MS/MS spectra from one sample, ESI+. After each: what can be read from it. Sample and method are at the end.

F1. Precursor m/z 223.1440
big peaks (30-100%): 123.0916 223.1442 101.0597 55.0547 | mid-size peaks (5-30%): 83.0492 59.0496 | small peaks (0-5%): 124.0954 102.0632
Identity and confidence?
Tentative composition C12H19N2O2+. Confidence 0.84. Elutes at 31 s.
Peaks:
55.0547 C4H7+
59.0496 C3H7O+
83.0492 C5H7O+
101.0597 C5H9O2+
123.0916 C7H11N2+
223.1442 C12H19N2O2+ precursor

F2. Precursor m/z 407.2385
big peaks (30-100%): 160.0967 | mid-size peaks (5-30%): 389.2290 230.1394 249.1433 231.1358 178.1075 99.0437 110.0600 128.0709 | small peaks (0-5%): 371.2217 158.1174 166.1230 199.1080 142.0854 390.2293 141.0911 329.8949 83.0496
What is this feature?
Tentative composition C18H35N2O8+. Another ion of the same compound would help confirm this. Confidence 0.61. Elutes at 33 s.
Peaks:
99.0437 C5H7O2+
110.0600 C6H8NO+
128.0709 C6H10NO2+
142.0854 C7H12NO2+
158.1174 C8H16NO2+
160.0967 C7H14NO3+
166.1230 C10H16NO+
178.1075 C7H16NO4+
199.1080 C9H15N2O3+
230.1394 C11H20NO4+
389.2290 C18H33N2O7+ (H2O lost)

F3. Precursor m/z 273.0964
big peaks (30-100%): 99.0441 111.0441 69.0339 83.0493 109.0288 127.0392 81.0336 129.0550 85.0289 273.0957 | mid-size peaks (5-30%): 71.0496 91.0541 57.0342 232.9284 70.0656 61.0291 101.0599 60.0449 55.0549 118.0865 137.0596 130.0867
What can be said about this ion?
C12H17O7+ fits the precursor and fragments; [M+H]+ of C12H16O7. Structure not assigned. Elutes at 28 s.
Peaks:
55.0549 C4H7+
57.0342 C3H5O+
61.0291 C2H5O2+
69.0339 C4H5O+
71.0496 C4H7O+
81.0336 C5H5O+
83.0493 C5H7O+
85.0289 C4H5O2+
91.0541 C7H7+
99.0441 C5H7O2+
101.0599 C5H9O2+
109.0288 C6H5O2+
111.0441 C6H7O2+
127.0392 C6H7O3+
129.0550 C6H9O3+
137.0596 C8H9O2+
273.0957 C12H17O7+ precursor

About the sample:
Organism: Rattus norvegicus
Acquired on: Q Exactive
Preparation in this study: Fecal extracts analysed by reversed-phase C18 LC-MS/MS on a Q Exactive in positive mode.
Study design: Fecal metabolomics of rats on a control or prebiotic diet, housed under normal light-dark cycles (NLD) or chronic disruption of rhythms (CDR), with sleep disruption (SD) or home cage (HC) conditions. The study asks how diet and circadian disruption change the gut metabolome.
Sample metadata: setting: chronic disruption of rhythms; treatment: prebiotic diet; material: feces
Data set: ONR Primary - Rat - fecal
